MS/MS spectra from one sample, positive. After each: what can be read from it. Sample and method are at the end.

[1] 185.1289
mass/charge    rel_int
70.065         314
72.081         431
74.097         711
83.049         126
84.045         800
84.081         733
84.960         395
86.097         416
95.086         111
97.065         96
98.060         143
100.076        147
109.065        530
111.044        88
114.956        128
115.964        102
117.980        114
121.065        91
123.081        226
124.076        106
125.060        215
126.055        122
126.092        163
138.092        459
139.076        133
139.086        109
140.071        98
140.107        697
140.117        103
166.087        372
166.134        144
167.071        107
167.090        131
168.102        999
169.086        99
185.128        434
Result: Ion formula C9H17N2O2+; adduct and structure open. Retention time: 110 s.
Fragment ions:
- 185.128 = C9H17N2O2+ precursor
- 168.102 = C9H14NO2+ (loss of NH3)
- 140.107 = C8H14NO+ (loss of CH3NO)
- 140.071 = C7H10NO2+ (loss of C2H7N)
- 139.076 = C8H11O2+ (loss of CH6N2)
- 138.092 = C8H12NO+ (loss of CH5NO)
- 126.092 = C7H12NO+ (loss of C2H5NO)
- 126.055 = C6H8NO2+ (loss of C3H9N)
- 125.060 = C7H9O2+ (loss of C2H8N2)
- 124.076 = C7H10NO+ (loss of C2H7NO)
- 123.081 = C8H11O+ (loss of CH6N2O)
- 121.065 = C8H9O+ (loss of CH8N2O)
- 111.044 = C6H7O2+ (loss of C3H10N2)
- 109.065 = C7H9O+ (loss of C2H8N2O)
- 100.076 = C5H10NO+ (loss of C4H7NO)
- 98.060 = C5H8NO+ (loss of C4H9NO)
- 97.065 = C6H9O+ (loss of C3H8N2O)
- 95.086 = C7H11+ (loss of C2H6N2O2)
- 86.097 = C5H12N+ (loss of C4H5NO2)
- 84.081 = C5H10N+ (loss of C4H7NO2)
- 84.045 = C4H6NO+ (loss of C5H11NO)
- 83.049 = C5H7O+ (loss of C4H10N2O)
- 74.097 = C4H12N+ (loss of C5H5NO2)
- 72.081 = C4H10N+ (loss of C5H7NO2)
- 70.065 = C4H8N+ (loss of C5H9NO2)

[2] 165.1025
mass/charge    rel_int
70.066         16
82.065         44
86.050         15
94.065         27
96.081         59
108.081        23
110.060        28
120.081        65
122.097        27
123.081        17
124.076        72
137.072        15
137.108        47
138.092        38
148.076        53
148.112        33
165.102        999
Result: Ion formula C9H13N2O+; adduct and structure open. Retention time: 111 s.
Fragment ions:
- 165.102 = C9H13N2O+ precursor
- 148.076 = C9H10NO+ (loss of NH3)
- 138.092 = C8H12NO+ (loss of HCN)
- 137.108 = C8H13N2+ (loss of CO)
- 137.072 = C7H9N2O+ (loss of C2H4)
- 124.076 = C7H10NO+ (loss of C2H3N)
- 123.081 = C8H11O+ (loss of CH2N2)
- 122.097 = C8H12N+ (loss of HNCO)
- 120.081 = C8H10N+ (loss of CH3NO)
- 110.060 = C6H8NO+ (loss of C3H5N)
- 108.081 = C7H10N+ (loss of C2H3NO)
- 96.081 = C6H10N+ (loss of C3H3NO)
- 94.065 = C6H8N+ (loss of C3H5NO)
- 82.065 = C5H8N+ (loss of C4H5NO)
- 70.066 = C4H8N+ (loss of C5H5NO)

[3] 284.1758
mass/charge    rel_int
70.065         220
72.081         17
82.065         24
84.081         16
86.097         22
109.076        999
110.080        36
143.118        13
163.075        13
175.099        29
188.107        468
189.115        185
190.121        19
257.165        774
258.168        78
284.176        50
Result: Ion formula C17H22N3O+; adduct and structure open. Retention time: 111 s.
Fragment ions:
- 284.176 = C17H22N3O+ precursor
- 257.165 = C16H21N2O+ (loss of HCN)
- 189.115 = C12H15NO+•
- 188.107 = C12H14NO+ (loss of C5H8N2)
- 109.076 = C6H9N2+ (loss of C11H13NO)
- 70.065 = C4H8N+

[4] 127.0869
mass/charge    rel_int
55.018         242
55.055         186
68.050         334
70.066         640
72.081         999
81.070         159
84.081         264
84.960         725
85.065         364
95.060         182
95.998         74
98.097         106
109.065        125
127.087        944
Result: Ion formula C6H11N2O+; adduct and structure open. Retention time: 111 s.
Fragment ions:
- 127.087 = C6H11N2O+ precursor
- 95.060 = C5H7N2+ (loss of CH4O)
- 85.065 = C5H9O+ (loss of CH2N2)
- 84.081 = C5H10N+ (loss of HNCO)
- 72.081 = C4H10N+ (loss of C2HNO)
- 70.066 = C4H8N+ (loss of C2H3NO)
- 68.050 = C4H6N+ (loss of C2H5NO)
- 55.055 = C4H7+ (loss of C2H4N2O)
- 55.018 = C3H3O+ (loss of C3H8N2)

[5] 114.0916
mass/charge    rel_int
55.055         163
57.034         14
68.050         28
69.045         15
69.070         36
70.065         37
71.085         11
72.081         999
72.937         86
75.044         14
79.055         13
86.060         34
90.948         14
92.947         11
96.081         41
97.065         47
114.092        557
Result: Ion formula C6H12NO+; adduct and structure open. Retention time: 111 s.
Fragment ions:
- 114.092 = C6H12NO+ precursor
- 97.065 = C6H9O+ (loss of NH3)
- 96.081 = C6H10N+ (loss of H2O)
- 72.081 = C4H10N+ (loss of C2H2O)
- 55.055 = C4H7+ (loss of C2H5NO)

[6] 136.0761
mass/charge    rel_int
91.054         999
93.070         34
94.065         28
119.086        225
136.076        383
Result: Ion formula C8H10NO+; adduct and structure open. Retention time: 112 s.
Fragment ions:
- 136.076 = C8H10NO+ precursor
- 91.054 = C7H7+ (loss of CH3NO)

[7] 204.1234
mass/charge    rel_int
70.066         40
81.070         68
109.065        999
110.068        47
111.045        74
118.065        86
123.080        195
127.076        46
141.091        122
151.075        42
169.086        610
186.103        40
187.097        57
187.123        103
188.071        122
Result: Ion formula C9H18NO4+; adduct and structure open. Likely class: Lactones. Retention time: 112 s.
Fragment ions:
- 187.097 = C9H15O4+ (loss of NH3)
- 169.086 = C9H13O3+ (loss of H2O + NH3)
- 151.075 = C9H11O2+ (loss of 2 H2O + NH3)
- 141.091 = C8H13O2+ (loss of CH5NO2)
- 127.076 = C7H11O2+ (loss of C2H7NO2)
- 123.080 = C8H11O+ (loss of CH7NO3)
- 111.045 = C6H7O2+ (loss of C3H11NO2)
- 109.065 = C7H9O+ (loss of C2H9NO3)
- 81.070 = C6H9+ (loss of C3H9NO4)

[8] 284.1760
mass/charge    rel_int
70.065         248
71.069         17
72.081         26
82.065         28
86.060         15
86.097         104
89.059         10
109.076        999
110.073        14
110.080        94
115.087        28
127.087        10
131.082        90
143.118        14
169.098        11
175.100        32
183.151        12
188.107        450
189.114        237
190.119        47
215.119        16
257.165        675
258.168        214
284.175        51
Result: Ion formula C17H22N3O+; adduct and structure open. Retention time: 112 s.
Fragment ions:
- 284.175 = C17H22N3O+ precursor
- 257.165 = C16H21N2O+ (loss of HCN)
- 188.107 = C12H14NO+ (loss of C5H8N2)
- 109.076 = C6H9N2+ (loss of C11H13NO)
- 86.097 = C5H12N+ (loss of C12H10N2O)
- 70.065 = C4H8N+

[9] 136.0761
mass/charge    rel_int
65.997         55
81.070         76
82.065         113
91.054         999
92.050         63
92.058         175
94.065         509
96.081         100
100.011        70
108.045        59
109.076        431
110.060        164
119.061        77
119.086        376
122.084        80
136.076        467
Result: Ion formula C8H10NO+; adduct and structure open. Retention time: 113 s.
Fragment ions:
- 136.076 = C8H10NO+ precursor
- 110.060 = C6H8NO+ (loss of C2H2)
- 108.045 = C6H6NO+ (loss of C2H4)
- 94.065 = C6H8N+ (loss of C2H2O)
- 92.050 = C6H6N+ (loss of C2H4O)
- 91.054 = C7H7+ (loss of CH3NO)
- 82.065 = C5H8N+ (loss of C3H2O)
- 81.070 = C6H9+ (loss of C2HNO)
- 65.997 = C3NO+ (loss of C5H10)

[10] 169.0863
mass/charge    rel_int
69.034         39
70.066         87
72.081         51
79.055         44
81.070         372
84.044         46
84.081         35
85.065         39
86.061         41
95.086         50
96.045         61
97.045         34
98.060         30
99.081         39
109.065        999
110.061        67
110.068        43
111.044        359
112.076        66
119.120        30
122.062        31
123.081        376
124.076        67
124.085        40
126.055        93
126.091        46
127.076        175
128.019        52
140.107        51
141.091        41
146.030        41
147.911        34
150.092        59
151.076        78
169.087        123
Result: Ion C9H13O3+, likely [M+H]+ of C9H12O3; structure open. Retention time: 113 s.
Candidates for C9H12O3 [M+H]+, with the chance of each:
- 3-methyl-2-(3-oxobutyl)-2H-furan-5-one, CC(=O)CCC1OC(=O)C=C1C (22%)
- 3,5-dimethyl-5-(2-oxopropyl)furan-2-one, CC(=O)CC1(C)C=C(C)C(=O)O1 (10%)
- CC(=O)CCC1=C(C)COC1=O (in silico) (5%)
- something else (63%)
Fragment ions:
- 169.087 = C9H13O3+ precursor
- 151.076 = C9H11O2+ (loss of H2O)
- 141.091 = C8H13O2+ (loss of CO)
- 127.076 = C7H11O2+ (loss of C2H2O)
- 123.081 = C8H11O+ (loss of CH2O2)
- 111.044 = C6H7O2+ (loss of C3H6O)
- 109.065 = C7H9O+ (loss of C2H4O2)
- 95.086 = C7H11+ (loss of C2H2O3)
- 81.070 = C6H9+ (loss of C3H4O3)
- 79.055 = C6H7+ (loss of C3H6O3)

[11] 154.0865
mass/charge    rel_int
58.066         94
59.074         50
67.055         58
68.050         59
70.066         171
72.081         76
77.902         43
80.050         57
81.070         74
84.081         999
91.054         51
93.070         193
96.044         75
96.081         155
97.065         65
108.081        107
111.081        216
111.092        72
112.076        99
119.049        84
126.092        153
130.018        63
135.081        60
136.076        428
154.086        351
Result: Ion formula C8H12NO2+; adduct and structure open. Retention time: 113 s.
Fragment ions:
- 154.086 = C8H12NO2+ precursor
- 136.076 = C8H10NO+ (loss of H2O)
- 126.092 = C7H12NO+ (loss of CO)
- 119.049 = C8H7O+ (loss of H2O + NH3)
- 112.076 = C6H10NO+ (loss of C2H2O)
- 111.081 = C7H11O+ (loss of HNCO)
- 108.081 = C7H10N+ (loss of CH2O2)
- 97.065 = C6H9O+ (loss of C2H3NO)
- 96.081 = C6H10N+ (loss of C2H2O2)
- 96.044 = C5H6NO+ (loss of C3H6O)
- 93.070 = C7H9+ (loss of CH3NO2)
- 91.054 = C7H7+ (loss of CH5NO2)
- 84.081 = C5H10N+ (loss of C3H2O2)
- 81.070 = C6H9+ (loss of C2H3NO2)
- 80.050 = C5H6N+ (loss of C3H6O2)
- 72.081 = C4H10N+ (loss of C4H2O2)
- 70.066 = C4H8N+ (loss of C4H4O2)
- 68.050 = C4H6N+ (loss of C4H6O2)
- 67.055 = C5H7+ (loss of C3H5NO2)
- 58.066 = C3H8N+ (loss of C5H4O2)

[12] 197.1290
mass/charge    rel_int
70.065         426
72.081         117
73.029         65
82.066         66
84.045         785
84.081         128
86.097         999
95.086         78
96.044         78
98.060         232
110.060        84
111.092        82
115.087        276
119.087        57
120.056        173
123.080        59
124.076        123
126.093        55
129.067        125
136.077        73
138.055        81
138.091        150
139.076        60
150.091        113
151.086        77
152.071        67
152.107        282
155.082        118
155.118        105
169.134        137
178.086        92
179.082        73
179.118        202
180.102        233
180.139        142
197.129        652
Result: Ion formula C10H17N2O2+; adduct and structure open. Retention time: 115 s.
Fragment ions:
- 197.129 = C10H17N2O2+ precursor
- 180.102 = C10H14NO2+ (loss of NH3)
- 179.118 = C10H15N2O+ (loss of H2O)
- 169.134 = C9H17N2O+ (loss of CO)
- 155.118 = C8H15N2O+ (loss of C2H2O)
- 155.082 = C7H11N2O2+ (loss of C3H6)
- 152.107 = C9H14NO+ (loss of CH3NO)
- 152.071 = C8H10NO2+ (loss of C2H7N)
- 151.086 = C8H11N2O+ (loss of C2H6O)
- 150.091 = C9H12NO+ (loss of CH5NO)
- 139.076 = C8H11O2+ (loss of C2H6N2)
- 138.091 = C8H12NO+ (loss of C2H5NO)
- 138.055 = C7H8NO2+ (loss of C3H9N)
- 136.077 = C8H10NO+ (loss of C2H7NO)
- 129.067 = C5H9N2O2+ (loss of C5H8)
- 126.093 = C7H12NO+ (loss of C3H5NO)
- 124.076 = C7H10NO+ (loss of C3H7NO)
- 123.080 = C8H11O+ (loss of C2H6N2O)
- 120.056 = C8H8O+•
- 119.087 = C9H11+ (loss of CH6N2O2)
- 115.087 = C5H11N2O+ (loss of C5H6O)
- 111.092 = C6H11N2+ (loss of C4H6O2)
- 110.060 = C6H8NO+ (loss of C4H9NO)
- 98.060 = C5H8NO+ (loss of C5H9NO)
- 96.044 = C5H6NO+ (loss of C5H11NO)
- 95.086 = C7H11+ (loss of C3H6N2O2)
- 86.097 = C5H12N+ (loss of C5H5NO2)
- 84.081 = C5H10N+ (loss of C5H7NO2)
- 84.045 = C4H6NO+ (loss of C6H11NO)
- 82.066 = C5H8N+ (loss of C5H9NO2)
- 73.029 = C3H5O2+ (loss of C7H12N2)
- 72.081 = C4H10N+ (loss of C6H7NO2)
- 70.065 = C4H8N+ (loss of C6H9NO2)

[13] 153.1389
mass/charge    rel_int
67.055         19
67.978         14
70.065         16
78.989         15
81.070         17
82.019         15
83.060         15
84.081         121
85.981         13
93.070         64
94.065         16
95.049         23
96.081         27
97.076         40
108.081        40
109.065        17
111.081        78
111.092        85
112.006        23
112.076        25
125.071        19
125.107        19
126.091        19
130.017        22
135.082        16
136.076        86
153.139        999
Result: Ion formula C9H17N2+; adduct and structure open. Retention time: 115 s.
Fragment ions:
- 153.139 = C9H17N2+ precursor
- 125.107 = C7H13N2+ (loss of C2H4)
- 111.092 = C6H11N2+ (loss of C3H6)
- 108.081 = C7H10N+ (loss of C2H7N)
- 97.076 = C5H9N2+ (loss of C4H8)
- 96.081 = C6H10N+ (loss of C3H7N)
- 94.065 = C6H8N+ (loss of C3H9N)
- 93.070 = C7H9+ (loss of C2H8N2)
- 84.081 = C5H10N+ (loss of C4H7N)
- 83.060 = C4H7N2+ (loss of C5H10)
- 81.070 = C6H9+ (loss of C3H8N2)
- 70.065 = C4H8N+ (loss of C5H9N)
- 67.055 = C5H7+ (loss of C4H10N2)

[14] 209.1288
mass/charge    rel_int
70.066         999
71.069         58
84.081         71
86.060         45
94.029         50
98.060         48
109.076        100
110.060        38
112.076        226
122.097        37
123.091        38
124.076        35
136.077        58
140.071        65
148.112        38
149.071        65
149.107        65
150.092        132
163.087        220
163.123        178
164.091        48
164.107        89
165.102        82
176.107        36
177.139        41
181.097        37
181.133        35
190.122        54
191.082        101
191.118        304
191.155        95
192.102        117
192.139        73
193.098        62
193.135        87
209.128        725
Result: Ion formula C11H17N2O2+; adduct and structure open. Retention time: 116 s.
Fragment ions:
- 209.128 = C11H17N2O2+ precursor
- 193.098 = C10H13N2O2+ (loss of CH4)
- 192.102 = C11H14NO2+ (loss of NH3)
- 191.118 = C11H15N2O+ (loss of H2O)
- 165.102 = C9H13N2O+ (loss of C2H4O)
- 164.107 = C10H14NO+ (loss of CH3NO)
- 163.123 = C10H15N2+ (loss of CH2O2)
- 163.087 = C9H11N2O+ (loss of C2H6O)
- 150.092 = C9H12NO+ (loss of C2H5NO)
- 149.107 = C9H13N2+ (loss of C2H4O2)
- 149.071 = C8H9N2O+ (loss of C3H8O)
- 140.071 = C7H10NO2+ (loss of C4H7N)
- 136.077 = C8H10NO+ (loss of C3H7NO)
- 112.076 = C6H10NO+ (loss of C5H7NO)
- 109.076 = C6H9N2+ (loss of C5H8O2)
- 98.060 = C5H8NO+ (loss of C6H9NO)
- 94.029 = C5H4NO+ (loss of C6H13NO)
- 86.060 = C4H8NO+ (loss of C7H9NO)
- 84.081 = C5H10N+ (loss of C6H7NO2)
- 70.066 = C4H8N+ (loss of C7H9NO2)

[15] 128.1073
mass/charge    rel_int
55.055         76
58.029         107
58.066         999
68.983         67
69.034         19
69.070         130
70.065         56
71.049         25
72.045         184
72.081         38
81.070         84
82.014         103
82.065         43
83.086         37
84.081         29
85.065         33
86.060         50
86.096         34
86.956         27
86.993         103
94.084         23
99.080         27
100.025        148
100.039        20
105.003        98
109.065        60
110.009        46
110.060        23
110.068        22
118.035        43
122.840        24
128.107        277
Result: Ion formula C7H14NO+; adduct and structure open. Retention time: 116 s.
Fragment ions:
- 128.107 = C7H14NO+ precursor
- 86.060 = C4H8NO+ (loss of C3H6)
- 82.065 = C5H8N+ (loss of C2H6O)
- 81.070 = C6H9+ (loss of CH5NO)
- 72.045 = C3H6NO+ (loss of C4H8)
- 70.065 = C4H8N+ (loss of C3H6O)
- 69.070 = C5H9+ (loss of C2H5NO)
- 58.066 = C3H8N+ (loss of C4H6O)
- 58.029 = C2H4NO+ (loss of C5H10)
- 55.055 = C4H7+ (loss of C3H7NO)

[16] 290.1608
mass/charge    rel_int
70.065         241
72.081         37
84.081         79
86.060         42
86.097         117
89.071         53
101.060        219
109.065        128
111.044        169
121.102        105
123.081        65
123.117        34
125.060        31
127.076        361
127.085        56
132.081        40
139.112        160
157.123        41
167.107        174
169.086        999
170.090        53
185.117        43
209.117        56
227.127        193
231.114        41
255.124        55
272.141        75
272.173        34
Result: Ion formula C13H24NO6+; adduct and structure open. Retention time: 116 s.
Fragment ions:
- 255.124 = C13H19O5+ (loss of H2O + NH3)
- 227.127 = C12H19O4+ (loss of CH5NO2)
- 209.117 = C12H17O3+ (loss of CH7NO3)
- 185.117 = C10H17O3+ (loss of C3H7NO3)
- 169.086 = C9H13O3+ (loss of C4H11NO3)
- 167.107 = C10H15O2+ (loss of C3H9NO4)
- 157.123 = C9H17O2+ (loss of C4H7NO4)
- 139.112 = C9H15O+ (loss of C4H9NO5)
- 127.076 = C7H11O2+ (loss of C6H13NO4)
- 123.081 = C8H11O+ (loss of C5H13NO5)
- 121.102 = C9H13+ (loss of C4H11NO6)
- 111.044 = C6H7O2+ (loss of C7H17NO4)
- 109.065 = C7H9O+ (loss of C6H15NO5)
- 101.060 = C5H9O2+ (loss of C8H15NO4)

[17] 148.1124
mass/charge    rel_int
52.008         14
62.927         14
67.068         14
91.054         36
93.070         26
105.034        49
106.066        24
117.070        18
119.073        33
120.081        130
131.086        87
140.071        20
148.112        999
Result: Ion formula C10H14N+; adduct and structure open. Retention time: 117 s.
Fragment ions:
- 148.112 = C10H14N+ precursor
- 131.086 = C10H11+ (loss of NH3)
- 120.081 = C8H10N+ (loss of C2H4)
- 119.073 = C8H9N+•
- 117.070 = C9H9+ (loss of CH5N)
- 106.066 = C7H8N+ (loss of C3H6)
- 93.070 = C7H9+ (loss of C3H5N)
- 91.054 = C7H7+ (loss of C3H7N)

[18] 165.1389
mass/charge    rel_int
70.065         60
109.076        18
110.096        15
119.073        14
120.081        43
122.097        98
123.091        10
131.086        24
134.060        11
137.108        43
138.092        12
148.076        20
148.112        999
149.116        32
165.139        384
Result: Ion formula C10H17N2+; adduct and structure open. Retention time: 117 s.
Fragment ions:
- 165.139 = C10H17N2+ precursor
- 148.112 = C10H14N+ (loss of NH3)
- 137.108 = C8H13N2+ (loss of C2H4)
- 122.097 = C8H12N+ (loss of C2H5N)
- 120.081 = C8H10N+ (loss of C2H7N)
- 70.065 = C4H8N+ (loss of C6H9N)

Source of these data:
Organism: Homo sapiens
Mass spectrometer: Q Exactive
Study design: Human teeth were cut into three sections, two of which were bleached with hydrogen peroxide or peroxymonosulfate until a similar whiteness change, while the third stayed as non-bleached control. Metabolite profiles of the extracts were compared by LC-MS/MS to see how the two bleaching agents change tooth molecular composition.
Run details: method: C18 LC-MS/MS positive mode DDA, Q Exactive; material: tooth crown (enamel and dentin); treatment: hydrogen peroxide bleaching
Dataset: phase 3 300 human teeth samples
